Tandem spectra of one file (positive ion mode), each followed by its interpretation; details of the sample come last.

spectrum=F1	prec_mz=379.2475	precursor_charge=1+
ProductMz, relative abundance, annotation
379.2469, 1.00, C22H35O5+ precursor
209.1174, 0.19, C12H17O3+ (C10H18O2 lost)
163.1118, 0.07, C11H15O+
151.1121, 0.07, C10H15O+
149.0965, 0.07, 
147.1170, 0.08, 
145.1014, 0.08, 
133.1013, 0.10, 
127.1117, 0.07, 
125.0963, 0.14, 
125.0602, 0.08, C7H9O2+
123.0806, 0.08, 
121.1013, 0.11, 
119.0856, 0.09, C9H11+
109.1014, 0.09, C8H13+
109.0650, 0.08, C7H9O+
107.0857, 0.16, C8H11+
105.0701, 0.08, C8H9+
99.0442, 0.09, C5H7O2+
95.0858, 0.16, C7H11+
93.0701, 0.13, C7H9+
81.0702, 0.10, C6H9+
Assignment: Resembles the [M+H]+ spectrum of 5-(1,2,4a,5-tetramethyl-7-oxo-3,4,8,8a-tetrahydro-2H-naphthalen-1-yl)-3-methylpentanoic acid (CC1=CC(=O)CC2C1(C)CCC(C)C2(C)CCC(C)CC(=O)O, m/z 321.2424); the precursor differs by +C2H2O2. Formula C22H34O5, [M+H]+. The link is tentative. RT = 318 s

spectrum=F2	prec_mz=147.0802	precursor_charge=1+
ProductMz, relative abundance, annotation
147.0806, 1.00, C10H11O+ precursor
129.0700, 0.11, C10H9+ (H2O lost)
123.9646, 0.08, 
119.0857, 0.87, C9H11+ (CO lost)
119.0494, 0.05, C8H7O+ (C2H4 lost)
117.0700, 0.08, C9H9+ (CH2O lost)
105.0700, 0.15, C8H9+ (C2H2O lost)
91.0543, 0.21, C7H7+ (C3H4O lost)
Assignment: Ion formula C10H11O+; adduct and structure open. RT = 96 s

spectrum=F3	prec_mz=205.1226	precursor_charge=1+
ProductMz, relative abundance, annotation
205.1226, 1.00, C13H17O2+ precursor
187.1118, 0.12, C13H15O+ (H2O lost)
173.0599, 0.37, 
163.1119, 0.91, C11H15O+ (C2H2O lost)
162.1040, 0.14, C11H14O+•
159.1170, 0.17, C12H15+ (CH2O2 lost)
159.0808, 0.07, C11H11O+ (C2H6O lost)
149.0599, 0.24, C9H9O2+ (C4H8 lost)
147.1169, 0.10, 
147.0806, 0.35, C10H11O+ (C3H6O lost)
145.1013, 0.49, 
145.0650, 0.49, C10H9O+ (C3H8O lost)
131.0856, 0.11, C10H11+ (C3H6O2 lost)
121.1014, 0.10, 
121.0648, 0.08, C8H9O+ (C5H8O lost)
119.0857, 0.17, C9H11+ (C4H6O2 lost)
117.0700, 0.27, C9H9+ (C4H8O2 lost)
109.0648, 0.10, C7H9O+ (C6H8O lost)
107.0856, 0.08, C8H11+ (C5H6O2 lost)
105.0701, 0.16, C8H9+ (C5H8O2 lost)
95.0857, 0.08, C7H11+ (C6H6O2 lost)
91.0543, 0.09, C7H7+ (C6H10O2 lost)
Assignment: Ion formula C13H17O2+; adduct and structure open. RT = 226 s

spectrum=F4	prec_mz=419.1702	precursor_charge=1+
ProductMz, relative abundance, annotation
401.1597, 0.83, C22H25O7+ (H2O lost)
369.1339, 0.15, C21H21O6+ (CH6O2 lost)
337.1072, 0.14, C20H17O5+ (C2H10O3 lost)
277.0860, 0.13, 
231.1019, 0.90, C14H15O3+ (C8H12O5 lost)
219.1019, 1.00, C13H15O3+
218.0941, 0.46, C13H14O3+•
217.0863, 0.51, C13H13O3+
216.0786, 0.29, C13H12O3+•
203.0702, 0.20, C12H11O3+
199.0752, 0.14, C13H11O2+
191.0702, 0.22, C11H11O3+
187.0756, 0.50, C12H11O2+
183.0654, 0.75, C9H11O4+
181.0497, 0.26, C9H9O4+
171.0807, 0.13, C12H11O+
167.0705, 0.32, C9H11O3+
159.0807, 0.30, C11H11O+
151.0391, 0.15, C8H7O3+
131.0854, 0.15, C10H11+
123.0441, 0.26, C7H7O2+
95.0492, 0.22, C6H7O+
Assignment: C22H27O8+; most likely C22H26O8 as [M+H]+. No structure assigned. RT = 203 s.
Possible structures for C22H26O8 [M+H]+ (probability): syringaresinol, COc1cc(C2OCC3C(c4cc(OC)c(O)c(OC)c4)OCC23)cc(OC)c1O, p=30% | COc1cc2c(c(OC)c1O)C1c3c(cc(OC)c(O)c3OC)OCC(C2)C1CO, p=8% | COc1cc2c(c(OC)c1O)OCC1Cc3cc(OC)c(O)c(OC)c3C2C1CO, p=4% | something else, p=58%

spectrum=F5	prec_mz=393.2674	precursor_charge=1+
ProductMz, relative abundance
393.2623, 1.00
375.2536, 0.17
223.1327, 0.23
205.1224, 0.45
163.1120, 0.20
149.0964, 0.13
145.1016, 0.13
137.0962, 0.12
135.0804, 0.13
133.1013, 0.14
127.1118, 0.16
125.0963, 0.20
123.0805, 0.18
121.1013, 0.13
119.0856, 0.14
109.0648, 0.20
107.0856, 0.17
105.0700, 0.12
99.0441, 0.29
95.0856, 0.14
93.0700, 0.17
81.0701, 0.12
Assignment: No confident match or formula. RT = 289 s

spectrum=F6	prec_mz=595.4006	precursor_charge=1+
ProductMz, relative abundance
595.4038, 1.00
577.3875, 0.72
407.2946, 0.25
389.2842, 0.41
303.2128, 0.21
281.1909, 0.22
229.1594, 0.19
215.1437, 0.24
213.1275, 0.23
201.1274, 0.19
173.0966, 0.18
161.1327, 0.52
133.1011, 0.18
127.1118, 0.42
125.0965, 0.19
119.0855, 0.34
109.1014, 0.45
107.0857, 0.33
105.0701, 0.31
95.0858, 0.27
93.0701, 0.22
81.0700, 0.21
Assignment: No confident match or formula. RT = 378 s

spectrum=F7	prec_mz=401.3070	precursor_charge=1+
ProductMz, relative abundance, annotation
401.3076, 1.00, C26H41O3+ precursor
383.2959, 0.27, 
189.1635, 0.17, C14H21+
187.1482, 0.17, C14H19+
175.1486, 0.20, C13H19+
175.1121, 0.19, C12H15O+
173.1326, 0.17, C13H17+
159.1174, 0.27, C12H15+
157.1015, 0.21, C12H13+
147.1174, 0.23, 
145.1016, 0.21, 
135.1173, 0.24, C10H15+
133.1010, 0.35, 
121.1017, 0.23, 
119.0856, 0.19, C9H11+
109.1011, 0.31, C8H13+
107.0858, 0.34, C8H11+
105.0701, 0.23, C8H9+
95.0857, 0.30, C7H11+
93.0699, 0.31, C7H9+
83.0857, 0.18, 
81.0702, 0.31, C6H9+
Assignment: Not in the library, but it fragments like FA 20:5 ethyl ester offset by +70.0419 = +C4H6O. Formula C26H40O3, [M+H]+. The formula is firmer than the structure. RT = 356 s

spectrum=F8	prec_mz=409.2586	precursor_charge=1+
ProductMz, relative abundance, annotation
409.2593, 1.00, C23H37O6+ precursor
149.0967, 0.18, 
147.1173, 0.15, 
145.1014, 0.15, 
133.1013, 0.18, 
125.0961, 0.24, 
123.0806, 0.24, 
123.0441, 0.23, C7H7O2+
121.1013, 0.18, 
119.0857, 0.19, C9H11+
109.1013, 0.20, C8H13+
109.0649, 0.24, C7H9O+
107.0857, 0.29, C8H11+
105.0699, 0.14, C8H9+
99.0443, 0.27, C5H7O2+
97.0650, 0.16, C6H9O+
95.0857, 0.37, C7H11+
95.0493, 0.15, C6H7O+
93.0701, 0.25, C7H9+
85.0649, 0.14, C5H9O+
83.0494, 0.16, C5H7O+
81.0702, 0.26, C6H9+
Assignment: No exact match. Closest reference: 5-(4-acetyloxy-3-hydroxy-2,5,5,8a-tetramethyl-3,4,4a,6,7,8-hexahydronaphthalen-1-yl)-3-methylpentanoic acid, CC(=O)OC1C(O)C(C)=C(CCC(C)CC(=O)O)C2(C)CCCC(C)(C)C12 ([M+H]+ 381.2636), shifted by +27.9949 (+CO). So [M+H]+ of C23H36O6. The link is tentative. RT = 297 s

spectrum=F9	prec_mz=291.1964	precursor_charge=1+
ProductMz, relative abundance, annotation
291.1958, 0.81, C18H27O3+ precursor
273.1851, 0.19, C18H25O2+ (H2O lost)
175.1121, 0.16, C12H15O+ (C6H12O2 lost)
163.1119, 0.34, C11H15O+ (C7H12O2 lost)
161.0963, 0.20, C11H13O+ (C7H14O2 lost)
151.1120, 0.17, C10H15O+ (C8H12O2 lost)
149.0963, 0.58, 
135.0804, 0.12, 
133.1011, 0.14, 
123.0807, 0.14, 
121.1013, 0.15, 
121.0648, 0.18, C8H9O+ (C10H18O2 lost)
119.0855, 0.15, C9H11+ (C9H16O3 lost)
111.0805, 0.23, C7H11O+ (C11H16O2 lost)
107.0856, 0.14, C8H11+ (C10H16O3 lost)
107.0492, 1.00, C7H7O+ (C11H20O2 lost)
105.0701, 0.13, C8H9+ (C10H18O3 lost)
97.0648, 0.14, C6H9O+ (C12H18O2 lost)
95.0856, 0.25, C7H11+ (C11H16O3 lost)
93.0700, 0.19, C7H9+ (C11H18O3 lost)
91.0541, 0.12, C7H7+
81.0702, 0.18, C6H9+
Assignment: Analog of FA 18:4;O; mass difference -2.0157, -H2. So [M+H]+ of C18H26O3. Treat the relationship as a lead only. RT = 393 s

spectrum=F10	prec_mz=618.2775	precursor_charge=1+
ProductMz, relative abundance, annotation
211.0968, 1.00, C11H15O4+
209.0811, 0.43, C11H13O4+
193.0862, 0.79, C11H13O3+
181.0862, 0.19, C10H13O3+
179.0708, 0.05, C10H11O3+
177.0549, 0.17, C10H9O3+
167.0703, 0.12, C9H11O3+
165.0912, 0.06, C10H13O2+
163.0763, 0.05, C10H11O2+
161.0598, 0.05, C10H9O2+
153.0915, 0.04, C9H13O2+
151.0756, 0.05, C9H11O2+
149.0601, 0.20, C9H9O2+
137.0594, 0.05, C8H9O2+
133.0649, 0.08, C9H9O+
121.0650, 0.06, C8H9O+
105.0698, 0.07, C8H9+
93.0337, 0.04, C6H5O+
Assignment: C28H44NO14+; most likely C28H40O14 as [M+NH4]+. No structure assigned. RT = 166 s

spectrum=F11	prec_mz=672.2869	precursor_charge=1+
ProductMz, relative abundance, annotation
353.1373, 0.06, C21H21O5+
329.1381, 0.08, C19H21O5+
317.1391, 1.00, C18H21O5+
299.1283, 0.45, C18H19O4+
297.1129, 0.08, C18H17O4+
285.1141, 0.05, 
281.1169, 0.07, C18H17O3+
273.1121, 0.22, C16H17O4+
271.0968, 0.30, C16H15O4+
253.1234, 0.06, C17H17O2+
253.0857, 0.07, C16H13O3+
241.0862, 0.06, C15H13O3+
207.1017, 0.05, C12H15O3+
189.0911, 0.22, C12H13O2+
175.0756, 0.37, C11H11O2+
163.0755, 0.59, C10H11O2+
161.0598, 0.06, C10H9O2+
151.0756, 0.58, C9H11O2+
149.0601, 0.16, C9H9O2+
137.0598, 0.83, C8H9O2+
129.0548, 0.10, C6H9O3+
85.0287, 0.26, C4H5O2+
Assignment: C31H46NO15+; most likely C31H42O15 as [M+NH4]+. No structure assigned. Likely class: 2-arylbenzofuran flavonoids. RT = 149 s

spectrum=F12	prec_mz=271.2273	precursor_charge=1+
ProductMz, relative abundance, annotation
235.2054, 0.26, C16H27O+ (2 H2O lost)
217.1955, 0.47, C16H25+ (3 H2O lost)
175.1479, 0.20, C13H19+ (C3H12O3 lost)
161.1322, 0.27, 
155.1066, 0.45, C9H15O2+ (C7H16O lost)
151.1117, 0.19, 
147.1168, 0.28, 
135.1168, 0.31, C10H15+ (C6H16O3 lost)
133.1015, 0.49, 
123.1171, 0.30, C9H15+ (C7H16O3 lost)
121.1015, 0.38, 
119.0856, 0.39, C9H11+ (C7H20O3 lost)
109.1014, 0.73, C8H13+ (C8H18O3 lost)
107.0856, 0.29, C8H11+ (C8H20O3 lost)
105.0699, 0.31, C8H9+ (C8H22O3 lost)
99.0805, 0.42, C6H11O+ (C10H20O2 lost)
99.0441, 0.37, C5H7O2+ (C11H24O lost)
97.1012, 0.31, C7H13+ (C9H18O3 lost)
95.0856, 1.00, C7H11+ (C9H20O3 lost)
93.0701, 0.18, C7H9+ (C9H22O3 lost)
83.0858, 0.51, C6H11+ (C10H20O3 lost)
81.0702, 0.63, C6H9+ (C10H22O3 lost)
Assignment: Ion formula probably C16H31O3+. RT = 349 s

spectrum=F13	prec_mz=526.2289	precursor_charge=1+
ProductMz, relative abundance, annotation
317.1386, 0.66, C18H21O5+
299.1282, 0.28, C18H19O4+
273.1124, 0.15, C16H17O4+
271.0967, 0.22, C16H15O4+
253.0861, 0.05, C16H13O3+
207.1019, 0.10, C12H15O3+
189.0910, 0.29, C12H13O2+
175.0754, 0.29, C11H11O2+
163.0755, 1.00, C10H11O2+
161.0962, 0.07, C11H13O+
161.0601, 0.05, C10H9O2+
151.0755, 0.37, C9H11O2+
149.0598, 0.11, C9H9O2+
137.0597, 0.53, C8H9O2+
131.0493, 0.07, C9H7O+
Assignment: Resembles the [M+NH4]+ spectrum of a known compound (COc1ccc(C2Oc3c(OC)cc(CCCO)cc3C2COC2OC(CO)C(O)C(O)C2O)cc1OC, m/z 554.2596); the precursor differs by -C2H4. Likely C25H32O11, observed as [M+NH4]+. Treat the relationship as a lead only. RT = 158 s

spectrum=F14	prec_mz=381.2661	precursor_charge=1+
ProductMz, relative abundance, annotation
381.2643, 0.56, C22H37O5+ precursor
193.1226, 0.27, C12H17O2+ (C10H20O3 lost)
175.1120, 0.29, C12H15O+
163.1117, 0.31, C11H15O+
153.0915, 0.30, C9H13O2+
151.1121, 0.40, C10H15O+
149.0961, 0.32, 
147.1166, 0.37, 
145.1012, 0.27, 
133.1015, 0.36, 
125.0962, 1.00, 
123.0806, 0.42, 
121.1013, 0.32, 
119.0855, 0.39, C9H11+
109.1012, 0.35, C8H13+
109.0651, 0.38, C7H9O+
107.0857, 0.47, C8H11+
105.0701, 0.36, C8H9+
99.0443, 0.26, C5H7O2+
95.0857, 0.42, C7H11+
93.0699, 0.46, C7H9+
81.0701, 0.44, C6H9+
Assignment: Ion formula probably C22H37O5+. RT = 301 s

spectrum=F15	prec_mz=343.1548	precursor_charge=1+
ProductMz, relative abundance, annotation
315.2164, 0.62, 
297.2063, 0.33, 
251.2015, 0.35, 
173.1327, 0.32, C13H17+ (C7H6O5 lost)
163.0753, 0.27, C10H11O2+ (C10H12O3 lost)
159.1169, 0.25, C12H15+ (C8H8O5 lost)
145.1013, 0.26, 
139.1119, 0.24, C9H15O+
135.1171, 0.37, C10H15+
133.1013, 0.29, 
131.0856, 0.27, C10H11+
125.0963, 0.27, 
121.1014, 0.79, 
119.0855, 0.32, C9H11+
113.0963, 0.25, C7H13O+
109.1012, 0.60, C8H13+
107.0857, 0.50, C8H11+
105.0336, 0.30, C7H5O+
95.0857, 1.00, C7H11+
93.0701, 0.47, C7H9+
81.0701, 0.58, C6H9+
79.0545, 0.25, C6H7+
Assignment: Ion formula C20H23O5+; adduct and structure open. RT = 357 s

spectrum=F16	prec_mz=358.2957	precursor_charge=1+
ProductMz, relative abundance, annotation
277.2166, 0.84, C18H29O2+ (C2H11NO2 lost)
173.1176, 0.78, C9H17O3+ (C11H23NO lost)
161.1325, 0.27, C12H17+ (C8H23NO4 lost)
155.1068, 0.29, C9H15O2+
147.1170, 0.23, 
139.1119, 0.26, C9H15O+
135.1170, 0.25, C10H15+
133.1010, 0.29, 
125.0961, 0.32, 
121.1012, 0.49, 
119.0856, 0.42, C9H11+
109.1013, 1.00, C8H13+
107.0856, 0.53, C8H11+
105.0701, 0.28, C8H9+
97.1013, 0.28, C7H13+
95.0856, 0.65, C7H11+
95.0494, 0.29, C6H7O+
93.0700, 0.76, C7H9+
91.0542, 0.27, C7H7+
83.0858, 0.26, C6H11+
81.0701, 0.77, C6H9+
79.0545, 0.40, C6H7+
Assignment: Ion formula probably C20H40NO4+. RT = 384 s

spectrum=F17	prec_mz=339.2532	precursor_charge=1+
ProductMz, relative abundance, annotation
339.2509, 0.59, C20H35O4+ precursor
321.2426, 0.35, C20H33O3+ (H2O lost)
293.2096, 0.34, 
275.2010, 0.25, 
149.1327, 0.24, C11H17+ (C9H18O4 lost)
135.1172, 0.45, C10H15+
133.1014, 0.38, 
131.0856, 0.21, C10H11+
125.0962, 0.25, 
121.1013, 0.75, 
119.0858, 0.24, C9H11+
109.1012, 0.53, C8H13+
107.0856, 0.79, C8H11+
105.0700, 0.26, C8H9+
99.0805, 0.27, C6H11O+
97.1012, 0.25, C7H13+
97.0648, 0.21, C6H9O+
95.0856, 1.00, C7H11+
93.0700, 0.79, C7H9+
83.0857, 0.48, C6H11+
81.0702, 0.80, C6H9+
79.0546, 0.41, C6H7+
Assignment: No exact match. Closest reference: FA 18:1;O2 ([M+H-H2O]+ 297.2424), shifted by +42.0106 (+C2H2O). Ion formula C20H35O4+. The formula is firmer than the structure. RT = 350 s

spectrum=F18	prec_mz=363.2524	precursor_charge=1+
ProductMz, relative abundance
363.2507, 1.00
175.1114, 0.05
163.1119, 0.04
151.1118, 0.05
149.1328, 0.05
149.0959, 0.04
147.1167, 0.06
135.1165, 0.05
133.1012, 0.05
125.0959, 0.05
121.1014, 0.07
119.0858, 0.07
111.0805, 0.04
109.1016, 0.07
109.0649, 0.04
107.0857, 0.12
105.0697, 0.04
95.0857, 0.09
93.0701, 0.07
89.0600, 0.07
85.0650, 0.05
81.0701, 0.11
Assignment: Unassigned. RT = 391 s

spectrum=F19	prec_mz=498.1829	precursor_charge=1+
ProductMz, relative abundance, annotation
223.0612, 0.05, C11H11O5+
157.0498, 1.00, C7H9O4+
145.0497, 0.10, C6H9O4+
127.0392, 0.06, C6H7O3+
125.0235, 0.43, 
97.0285, 0.10, C5H5O2+
85.0286, 0.19, C4H5O2+
Assignment: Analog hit: Orcinol gentiobioside | Cc1cc(O)cc(OC2OC(COC3OC(CO)C(O)C(O)C3O)C(O)C(O)C2O)c1 | [M+NH4]+ | delta +31.9898 | +O2. That gives C19H28O14 ([M+NH4]+). The scaffold is a hypothesis. RT = 27 s

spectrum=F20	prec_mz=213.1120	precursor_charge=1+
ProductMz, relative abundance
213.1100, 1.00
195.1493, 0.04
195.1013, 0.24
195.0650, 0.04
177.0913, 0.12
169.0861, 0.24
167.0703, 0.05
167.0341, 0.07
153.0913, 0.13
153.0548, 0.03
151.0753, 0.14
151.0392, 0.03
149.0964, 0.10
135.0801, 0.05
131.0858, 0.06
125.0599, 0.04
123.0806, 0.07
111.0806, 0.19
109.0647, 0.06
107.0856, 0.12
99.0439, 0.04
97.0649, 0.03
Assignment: Unassigned. RT = 76 s

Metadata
MS platform: Q Exactive
Run type: blank
Data set: Homechem LCMS data
Tags: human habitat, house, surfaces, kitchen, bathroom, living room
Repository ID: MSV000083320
